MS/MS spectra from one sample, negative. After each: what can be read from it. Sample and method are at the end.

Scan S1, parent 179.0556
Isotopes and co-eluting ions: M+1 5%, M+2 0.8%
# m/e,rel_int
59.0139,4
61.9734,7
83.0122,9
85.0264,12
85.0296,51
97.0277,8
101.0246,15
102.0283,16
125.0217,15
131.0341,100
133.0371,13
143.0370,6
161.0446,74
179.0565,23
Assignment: Ion C6H11O6-, likely [M-H]- of C6H12O6; structure open. (p = 0.92). Eluted at 44 s. CE 15.
Ranked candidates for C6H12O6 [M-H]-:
3-deoxy-arabino-hexonic acid, O=C(O)C(O)CC(O)C(O)CO: 0.32
Isosaccharinic acid, O=C(O)C(O)(CO)CC(O)CO: 0.07
not listed: 0.61
Assigned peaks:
59.0139: C2H3O2-
85.0296: C4H5O2-
101.0246: C4H5O3-
131.0341: C5H7O4-
161.0446: C6H9O5-
179.0565: C6H11O6- (precursor)

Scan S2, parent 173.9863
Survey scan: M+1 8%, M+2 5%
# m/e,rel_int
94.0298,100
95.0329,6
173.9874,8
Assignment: Ion C5H4NO4S-, likely [M-H]- of C5H5NO4S; structure open. (p = 0.92). Eluted at 56 s. CE 15.
Assigned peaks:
94.0298: C5H4NO-
173.9874: C5H4NO4S- (precursor)

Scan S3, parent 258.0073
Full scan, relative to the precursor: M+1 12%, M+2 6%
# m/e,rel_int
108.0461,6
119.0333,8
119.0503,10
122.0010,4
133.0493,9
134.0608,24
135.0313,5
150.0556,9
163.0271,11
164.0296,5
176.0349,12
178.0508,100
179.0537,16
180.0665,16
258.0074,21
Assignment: Ion C9H8NO6S-, likely [M-H]- of C9H9NO6S; structure open. (p = 0.94). Eluted at 84 s. CE 15.
Assigned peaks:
108.0461: C6H6NO-
119.0503: C8H7O-
134.0608: C8H8NO-
150.0556: C8H8NO2-
176.0349: C9H6NO3-
178.0508: C9H8NO3-
258.0074: C9H8NO6S- (precursor)

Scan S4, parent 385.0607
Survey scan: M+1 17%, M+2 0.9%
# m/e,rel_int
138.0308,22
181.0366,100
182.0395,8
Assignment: The ion is C12H10N8NaO6-. Another ion of the same compound would help confirm this. (p = 0.92). Eluted at 100 s. CE 15.
Assigned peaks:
138.0308: C5H4N3O2-
181.0366: C6H5N4O3-

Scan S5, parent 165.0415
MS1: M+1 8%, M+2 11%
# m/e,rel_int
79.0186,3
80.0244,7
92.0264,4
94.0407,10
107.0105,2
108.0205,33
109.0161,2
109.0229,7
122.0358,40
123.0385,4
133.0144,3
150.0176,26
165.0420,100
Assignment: Ion C6H5N4O2-, likely [M-H]- of C6H6N4O2; structure open. (p = 0.95). Eluted at 106 s. CE 15.
Ranked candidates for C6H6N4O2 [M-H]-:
3-Methylxanthine, Cn1c(=O)[nH]c(=O)c2[nH]cnc21: 0.39
7-methylxanthine, Cn1cnc2nc(O)nc(O)c21: 0.06
4-methyl-1H-pyrazolo[4,5-d]pyrimidine-5,7-dione, Cn1c(=O)[nH]c(=O)c2[nH]ncc21: 0.06
3-methyl-7,9-dihydropurine-6,8-dione, Cn1cnc(=O)c2[nH]c(=O)[nH]c21: 0.05
not listed: 0.44
Assigned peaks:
80.0244: C3H2N3-
92.0264: C4H2N3-
94.0407: C4H4N3-
108.0205: C4H2N3O-
122.0358: C5H4N3O-
165.0420: C6H5N4O2- (precursor)

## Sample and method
Instrument: Waters SYNAPT G2-S
